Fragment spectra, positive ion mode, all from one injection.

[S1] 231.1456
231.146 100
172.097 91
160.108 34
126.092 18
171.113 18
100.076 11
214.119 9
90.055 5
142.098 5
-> Ion C9H19N4O3+, likely [M+H]+ of C9H18N4O3; structure open. Estimated probability 0.99. Retention 0.7 min.
Chance of each structure for C9H18N4O3 [M+H]+: CC(NC(=O)CCCCN=C(N)N)C(=O)O (in silico), p=0.20; other, p=0.80
Fragment ions: 90.055 C3H8NO2+; 100.076 C5H10NO+; 126.092 C7H12NO+; 142.098 C6H12N3O+ loss of C3H7NO2; 160.108 C6H14N3O2+ loss of C3H5NO; 171.113 C8H15N2O2+ loss of CH4N2O; 172.097 C8H14NO3+ loss of CH5N3; 214.119 C9H16N3O3+ loss of NH3; 231.146 C9H19N4O3+ (precursor)

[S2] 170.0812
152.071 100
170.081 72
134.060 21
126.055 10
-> [M+H]+ of C8H11NO3: pyridoxine, Cc1ncc(CO)c(CO)c1O. Class: Pyridines and derivatives. Estimated probability 0.90. Retention 0.6 min.
Chance of each structure for C8H11NO3 [M+H]+: pyridoxine, Cc1ncc(CO)c(CO)c1O, p=0.90; other, p=0.10
Fragment ions: 126.055 C6H8NO2+ loss of C2H4O; 134.060 C8H8NO+ loss of 2 H2O; 152.071 C8H10NO2+ loss of H2O; 170.081 C8H12NO3+ (precursor)

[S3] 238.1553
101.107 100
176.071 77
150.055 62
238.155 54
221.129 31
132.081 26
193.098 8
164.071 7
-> Ion C12H20N3O2+, likely [M+H]+ of C12H19N3O2; structure open. Class: Benzene and substituted derivatives. Estimated probability 0.96. Retention 0.6 min.
Fragment ions: 101.107 C5H13N2+; 132.081 C9H10N+; 150.055 C8H8NO2+ loss of C4H12N2; 164.071 C9H10NO2+ loss of C3H10N2; 193.098 C10H13N2O2+ loss of C2H7N; 221.129 C12H17N2O2+ loss of NH3; 238.155 C12H20N3O2+ (precursor)

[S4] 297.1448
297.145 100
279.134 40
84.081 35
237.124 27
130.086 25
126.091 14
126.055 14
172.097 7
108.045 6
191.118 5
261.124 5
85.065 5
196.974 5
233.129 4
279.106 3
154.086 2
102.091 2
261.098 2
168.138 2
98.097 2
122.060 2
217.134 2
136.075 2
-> Composition C14H21N2O5+; not identified further. Class: Carboxylic acids and derivatives. Estimated probability 1.00. Retention 0.6 min.
Chance of each structure: CC(=O)NC(CCCC[n+]1ccc(CO)c(O)c1)C(=O)O as [M]+, p=0.10; CC(=O)NC(CCCC[n+]1cc(O)cc(CO)c1)C(=O)O as [M]+, p=0.08; CC(=O)NC(CCCC[n+]1cc([O-])ccc1CO)C(=O)O as [M]+, p=0.07; other, p=0.75
Fragment ions: 84.081 C5H10N+; 85.065 C5H9O+; 98.097 C6H12N+; 102.091 C5H12NO+; 108.045 C6H6NO+; 122.060 C7H8NO+; 126.055 C6H8NO2+; 126.091 C7H12NO+; 130.086 C6H12NO2+; 136.075 C8H10NO+; 154.086 C8H12NO2+; 168.138 C10H18NO+; 172.097 C8H14NO3+; 191.118 C11H15N2O+; 217.134 C13H17N2O+ loss of CH4O4; 233.129 C13H17N2O2+ loss of CH2O2 + H2O; 237.124 C12H17N2O3+ loss of C2H4O2; 261.124 C14H17N2O3+ loss of 2 H2O; 279.134 C14H19N2O4+ loss of H2O; 297.145 C14H21N2O5+ (precursor)

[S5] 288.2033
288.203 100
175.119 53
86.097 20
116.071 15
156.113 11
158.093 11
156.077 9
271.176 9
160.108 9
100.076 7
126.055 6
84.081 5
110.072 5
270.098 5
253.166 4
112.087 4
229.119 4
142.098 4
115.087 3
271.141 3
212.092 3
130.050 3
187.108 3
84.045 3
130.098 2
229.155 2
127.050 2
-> [M+H]+ of C12H25N5O3. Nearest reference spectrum isoleucylarginine, CCC(C)C(N)C(=O)NC(CCCN=C(N)N)C(=O)O; the fit is partial, so an isomer is as likely. Retention 0.6 min.
Fragment ions: 84.045 C4H6NO+; 84.081 C5H10N+; 86.097 C5H12N+; 100.076 C5H10NO+; 112.087 C5H10N3+; 115.087 C5H11N2O+; 116.071 C5H10NO2+; 126.055 C6H8NO2+; 130.098 C5H12N3O+; 156.113 C7H14N3O+; 158.093 C6H12N3O2+; 175.119 C6H15N4O2+; 187.108 C8H15N2O3+; 229.155 C11H21N2O3+ loss of CH5N3; 253.166 C12H21N4O2+ loss of H2O + NH3; 288.203 C12H26N5O3+ (precursor)

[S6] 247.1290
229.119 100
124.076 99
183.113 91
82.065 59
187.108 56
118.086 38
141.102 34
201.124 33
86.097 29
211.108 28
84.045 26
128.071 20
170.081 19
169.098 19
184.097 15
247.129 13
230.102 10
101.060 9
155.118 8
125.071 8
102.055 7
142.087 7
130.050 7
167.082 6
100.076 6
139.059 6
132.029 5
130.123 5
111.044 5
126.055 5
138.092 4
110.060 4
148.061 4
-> Ion C10H19N2O5+, likely [M+H]+ of C10H18N2O5; structure open. Class: Carboxylic acids and derivatives. Estimated probability 0.98. Retention 0.6 min.
Fragment ions: 82.065 C5H8N+; 84.045 C4H6NO+; 86.097 C5H12N+; 100.076 C5H10NO+; 101.060 C5H9O2+; 102.055 C4H8NO2+; 110.060 C6H8NO+; 111.044 C6H7O2+; 118.086 C5H12NO2+; 124.076 C7H10NO+; 125.071 C6H9N2O+; 126.055 C6H8NO2+; 128.071 C6H10NO2+; 130.050 C5H8NO3+; 130.123 C7H16NO+; 132.029 C4H6NO4+; 138.092 C8H12NO+; 141.102 C7H13N2O+; 142.087 C7H12NO2+; 148.061 C5H10NO4+ loss of C5H9NO; 155.118 C8H15N2O+ loss of C2H4O4; 167.082 C8H11N2O2+ loss of C2H8O3; 169.098 C8H13N2O2+ loss of C2H6O3; 170.081 C8H12NO3+ loss of C2H7NO2; 183.113 C9H15N2O2+ loss of CH2O2 + H2O; 184.097 C9H14NO3+ loss of CH5NO2; 187.108 C8H15N2O3+ loss of C2H4O2; 201.124 C9H17N2O3+ loss of CH2O2; 211.108 C10H15N2O3+ loss of 2 H2O; 229.119 C10H17N2O4+ loss of H2O; 230.102 C10H16NO5+ loss of NH3; 247.129 C10H19N2O5+ (precursor)

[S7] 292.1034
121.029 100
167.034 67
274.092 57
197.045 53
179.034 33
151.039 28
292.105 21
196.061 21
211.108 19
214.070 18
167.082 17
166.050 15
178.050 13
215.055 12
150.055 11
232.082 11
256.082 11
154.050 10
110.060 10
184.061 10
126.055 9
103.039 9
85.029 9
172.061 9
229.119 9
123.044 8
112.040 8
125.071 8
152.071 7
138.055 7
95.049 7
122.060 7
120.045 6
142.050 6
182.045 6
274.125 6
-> Composition C11H18NO8+; not identified further. Class: Organooxygen compounds. Estimated probability 1.00. Retention 0.5 min.
Fragment ions: 85.029 C4H5O2+; 95.049 C6H7O+; 103.039 C4H7O3+; 110.060 C6H8NO+; 112.040 C5H6NO2+; 120.045 C7H6NO+; 121.029 C7H5O2+; 122.060 C7H8NO+; 123.044 C7H7O2+; 126.055 C6H8NO2+; 138.055 C7H8NO2+; 142.050 C6H8NO3+; 150.055 C8H8NO2+; 151.039 C8H7O3+; 152.071 C8H10NO2+; 154.050 C7H8NO3+; 166.050 C8H8NO3+; 167.034 C8H7O4+; 172.061 C7H10NO4+; 178.050 C9H8NO3+; 179.034 C9H7O4+; 182.045 C8H8NO4+; 184.061 C8H10NO4+; 196.061 C9H10NO4+ loss of C2H8O4; 197.045 C9H9O5+ loss of C2H9NO3; 214.070 C9H12NO5+ loss of C2H6O3; 215.055 C9H11O6+ loss of C2H7NO2; 232.082 C9H14NO6+ loss of C2H4O2; 256.082 C11H14NO6+ loss of 2 H2O; 274.092 C11H16NO7+ loss of H2O; 292.105 C11H18NO8+ (precursor)

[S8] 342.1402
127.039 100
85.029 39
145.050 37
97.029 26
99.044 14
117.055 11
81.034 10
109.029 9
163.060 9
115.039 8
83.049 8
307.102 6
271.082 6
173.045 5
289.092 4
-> Ion C12H24NO10+, likely [M+NH4]+ of C12H20O10; structure open. Estimated probability 0.97. Retention 0.5 min.
Chance of each structure for C12H20O10 [M+NH4]+: bis-fructose 2',1:2,1'-dianhydride, OCC1OC2(COC3(CO2)OC(CO)C(O)C3O)C(O)C1O, p=0.11; OCC1OC(O)C(O)C(O)C1OC1OC2COC(C2O)C1O, p=0.10; OCC1OC2OCC3(OCC(O)C(O)C3O)OC2C(O)C1O, p=0.10; OCC1OC2OC3C(OC(CO)C(O)C3O)OC2C(O)C1O, p=0.10; OCC1OC2OCC3(OC(CO)C(O)C3O)OC2C(O)C1O, p=0.09; other, p=0.50
Fragment ions: 81.034 C5H5O+; 83.049 C5H7O+; 85.029 C4H5O2+; 97.029 C5H5O2+; 99.044 C5H7O2+; 109.029 C6H5O2+; 115.039 C5H7O3+; 117.055 C5H9O3+; 127.039 C6H7O3+; 145.050 C6H9O4+; 163.060 C6H11O5+; 173.045 C7H9O5+; 271.082 C12H15O7+ loss of H9NO3; 289.092 C12H17O8+ loss of 2 H2O + NH3; 307.102 C12H19O9+ loss of H2O + NH3

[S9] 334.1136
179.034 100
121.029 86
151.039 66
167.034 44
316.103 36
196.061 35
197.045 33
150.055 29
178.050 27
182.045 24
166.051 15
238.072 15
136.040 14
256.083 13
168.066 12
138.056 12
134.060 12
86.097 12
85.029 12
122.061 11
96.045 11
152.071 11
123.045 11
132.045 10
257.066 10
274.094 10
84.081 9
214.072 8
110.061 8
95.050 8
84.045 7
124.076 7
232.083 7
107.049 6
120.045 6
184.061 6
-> Composition C13H20NO9+; not identified further. Estimated probability 1.00. Retention 0.7 min.
Fragment ions: 84.045 C4H6NO+; 84.081 C5H10N+; 85.029 C4H5O2+; 86.097 C5H12N+; 95.050 C6H7O+; 96.045 C5H6NO+; 107.049 C7H7O+; 110.061 C6H8NO+; 120.045 C7H6NO+; 121.029 C7H5O2+; 122.061 C7H8NO+; 123.045 C7H7O2+; 124.076 C7H10NO+; 132.045 C8H6NO+; 134.060 C8H8NO+; 136.040 C7H6NO2+; 138.056 C7H8NO2+; 150.055 C8H8NO2+; 151.039 C8H7O3+; 152.071 C8H10NO2+; 166.051 C8H8NO3+; 167.034 C8H7O4+; 168.066 C8H10NO3+; 178.050 C9H8NO3+; 179.034 C9H7O4+; 182.045 C8H8NO4+; 184.061 C8H10NO4+; 196.061 C9H10NO4+; 197.045 C9H9O5+; 214.072 C9H12NO5+; 238.072 C11H12NO5+ loss of C2H8O4; 257.066 C11H13O7+ loss of C2H7NO2; 316.103 C13H18NO8+ loss of H2O

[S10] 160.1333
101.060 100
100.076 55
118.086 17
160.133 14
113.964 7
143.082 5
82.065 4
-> Composition C8H18NO2+; not identified further. Estimated probability 1.00. Retention 0.6 min.
Fragment ions: 82.065 C5H8N+ loss of C3H10O2; 100.076 C5H10NO+ loss of C3H8O; 101.060 C5H9O2+ loss of C3H9N; 118.086 C5H12NO2+ loss of C3H6; 160.133 C8H18NO2+ (precursor)

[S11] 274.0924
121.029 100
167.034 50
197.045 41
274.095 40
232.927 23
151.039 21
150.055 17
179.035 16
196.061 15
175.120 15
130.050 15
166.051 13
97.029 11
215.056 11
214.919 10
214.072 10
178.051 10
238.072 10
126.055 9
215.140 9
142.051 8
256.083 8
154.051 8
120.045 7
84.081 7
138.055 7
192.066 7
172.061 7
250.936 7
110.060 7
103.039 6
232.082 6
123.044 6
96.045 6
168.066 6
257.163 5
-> Composition C11H16NO7+; not identified further. Class: Organooxygen compounds. Estimated probability 1.00. May be an in-source fragment of S7. Retention 0.5 min.
Fragment ions: 84.081 C5H10N+; 96.045 C5H6NO+; 97.029 C5H5O2+; 103.039 C4H7O3+; 110.060 C6H8NO+; 120.045 C7H6NO+; 121.029 C7H5O2+; 123.044 C7H7O2+; 126.055 C6H8NO2+; 130.050 C5H8NO3+; 138.055 C7H8NO2+; 142.051 C6H8NO3+; 150.055 C8H8NO2+; 151.039 C8H7O3+; 154.051 C7H8NO3+; 166.051 C8H8NO3+; 167.034 C8H7O4+; 168.066 C8H10NO3+; 172.061 C7H10NO4+; 178.051 C9H8NO3+ loss of C2H8O4; 179.035 C9H7O4+ loss of C2H9NO3; 192.066 C10H10NO3+ loss of CH6O4; 196.061 C9H10NO4+ loss of C2H6O3; 197.045 C9H9O5+ loss of C2H7NO2; 215.056 C9H11O6+ loss of C2H5NO; 232.082 C9H14NO6+ loss of C2H2O; 238.072 C11H12NO5+ loss of 2 H2O; 274.095 C11H16NO7+ (precursor)

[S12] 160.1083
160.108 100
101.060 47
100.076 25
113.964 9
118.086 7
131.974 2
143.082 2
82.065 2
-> Composition C6H14N3O2+; not identified further. Class: Carboxylic acids and derivatives. Possibly formed in the source. Estimated probability 1.00. Retention 0.6 min.
Fragment ions: 82.065 C5H8N+ loss of CH6N2O2; 100.076 C5H10NO+ loss of CH4N2O; 101.060 C5H9O2+ loss of CH5N3; 118.086 C5H12NO2+ loss of CH2N2; 143.082 C6H11N2O2+ loss of NH3; 160.108 C6H14N3O2+ (precursor)

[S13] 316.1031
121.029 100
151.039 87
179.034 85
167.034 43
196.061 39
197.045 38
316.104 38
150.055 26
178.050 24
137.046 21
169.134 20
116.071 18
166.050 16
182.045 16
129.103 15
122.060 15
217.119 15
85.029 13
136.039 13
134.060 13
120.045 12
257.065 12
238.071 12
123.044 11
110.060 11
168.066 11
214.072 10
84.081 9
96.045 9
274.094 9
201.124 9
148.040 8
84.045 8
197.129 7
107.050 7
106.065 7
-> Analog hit: N-acetylneuraminate | CC(=O)NC1C(O)CC(O)(C(=O)O)OC1C(O)C(O)CO | [M+H-2H2O]+ | delta +42.0106 | +C2H2O. That gives C13H18NO8+. The link is tentative. Possibly an in-source product of S9. Retention 0.7 min.
Fragment ions: 84.045 C4H6NO+; 85.029 C4H5O2+; 96.045 C5H6NO+; 106.065 C7H8N+; 110.060 C6H8NO+; 120.045 C7H6NO+; 121.029 C7H5O2+; 122.060 C7H8NO+; 123.044 C7H7O2+; 136.039 C7H6NO2+; 150.055 C8H8NO2+; 151.039 C8H7O3+; 166.050 C8H8NO3+; 167.034 C8H7O4+; 168.066 C8H10NO3+; 178.050 C9H8NO3+; 179.034 C9H7O4+; 182.045 C8H8NO4+; 196.061 C9H10NO4+; 197.045 C9H9O5+; 214.072 C9H12NO5+; 238.071 C11H12NO5+ loss of C2H6O3; 257.065 C11H13O7+ loss of C2H5NO; 274.094 C11H16NO7+ loss of C2H2O; 316.104 C13H18NO8+ (precursor)

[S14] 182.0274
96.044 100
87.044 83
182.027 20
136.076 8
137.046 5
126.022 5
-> The ion is best explained as C8H8NO2S+. Retention 0.6 min.
Fragment ions: 96.044 C5H6NO+ loss of C3H2OS; 182.027 C8H8NO2S+ (precursor)

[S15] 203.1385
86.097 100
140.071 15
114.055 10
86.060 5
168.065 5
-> Ion C9H19N2O3+, likely [M+H]+ of C9H18N2O3; structure open. Estimated probability 0.92. Retention 0.7 min.
Chance of each structure for C9H18N2O3 [M+H]+: Leu-ala, CC(C)CC(N)C(=O)NC(C)C(=O)O, p=0.20; H-ile-ala-oh, CCC(C)C(N)C(=O)NC(C)C(=O)O, p=0.06; other, p=0.74
Fragment ions: 86.060 C4H8NO+; 86.097 C5H12N+; 114.055 C5H8NO2+ loss of C4H11NO; 140.071 C7H10NO2+ loss of C2H9NO

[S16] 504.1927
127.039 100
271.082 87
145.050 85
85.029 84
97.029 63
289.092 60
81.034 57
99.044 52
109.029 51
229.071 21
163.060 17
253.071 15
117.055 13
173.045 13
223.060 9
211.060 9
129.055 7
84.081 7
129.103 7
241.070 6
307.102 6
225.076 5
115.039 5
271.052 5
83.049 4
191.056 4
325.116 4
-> Ion C18H34NO15+, likely [M+NH4]+ of C18H30O15; structure open. Class: Organooxygen compounds. Estimated probability 0.93. Retention 0.6 min.
Fragment ions: 81.034 C5H5O+; 83.049 C5H7O+; 85.029 C4H5O2+; 97.029 C5H5O2+; 99.044 C5H7O2+; 109.029 C6H5O2+; 115.039 C5H7O3+; 117.055 C5H9O3+; 127.039 C6H7O3+; 129.055 C6H9O3+; 145.050 C6H9O4+; 163.060 C6H11O5+; 173.045 C7H9O5+; 191.056 C7H11O6+; 211.060 C10H11O5+; 223.060 C11H11O5+; 225.076 C11H13O5+; 229.071 C10H13O6+; 241.070 C11H13O6+; 253.071 C12H13O6+; 271.082 C12H15O7+; 307.102 C12H19O9+

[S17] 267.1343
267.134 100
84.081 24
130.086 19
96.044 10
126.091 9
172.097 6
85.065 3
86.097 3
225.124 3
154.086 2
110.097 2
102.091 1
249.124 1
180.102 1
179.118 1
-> Ion C13H19N2O4+, likely [M+H]+ of C13H18N2O4; structure open. Class: Carboxylic acids and derivatives. Estimated probability 0.72. Retention 0.6 min.
Chance of each structure for C13H18N2O4 [M+H]+: CC(=O)NC(CCCCn1ccc(=O)cc1)C(=O)O (in silico), p=0.12; CC(=O)NC(CCCC[n+]1cccc(O)c1)C(=O)[O-] (in silico), p=0.03; other, p=0.85
Fragment ions: 84.081 C5H10N+; 85.065 C5H9O+; 86.097 C5H12N+; 96.044 C5H6NO+; 102.091 C5H12NO+; 110.097 C7H12N+; 126.091 C7H12NO+; 130.086 C6H12NO2+; 154.086 C8H12NO2+; 172.097 C8H14NO3+ loss of C5H5NO; 179.118 C10H15N2O+ loss of C3H4O3; 180.102 C10H14NO2+ loss of C3H5NO2; 225.124 C11H17N2O3+ loss of C2H2O; 249.124 C13H17N2O3+ loss of H2O; 267.134 C13H19N2O4+ (precursor)

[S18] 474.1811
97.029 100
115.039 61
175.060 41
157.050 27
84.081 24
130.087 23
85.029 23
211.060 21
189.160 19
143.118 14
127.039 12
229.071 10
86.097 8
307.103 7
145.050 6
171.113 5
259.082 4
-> Composition C17H32NO14+; not identified further. Class: Organooxygen compounds. Estimated probability 0.99. Retention 0.6 min.
Fragment ions: 85.029 C4H5O2+; 97.029 C5H5O2+; 115.039 C5H7O3+; 127.039 C6H7O3+; 145.050 C6H9O4+; 157.050 C7H9O4+; 175.060 C7H11O5+; 211.060 C10H11O5+; 229.071 C10H13O6+; 259.082 C11H15O7+; 307.103 C12H19O9+

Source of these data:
Organism: Mus musculus
MS platform: Q Exactive
Preparation in this study: Feces homogenized in 50% MeOH/water 1:10 w/v, dried, resuspended with sulfadimethoxine standard. Kinetex polar C18 UPLC, Q Exactive Orbitrap, positive ESI, data-dependent MS/MS.
Sample: method: LC-MS/MS positive mode, Q Exactive, C18; extract: 50% methanol in water; material: feces
Study: Sex differences in HCC mouse fecal
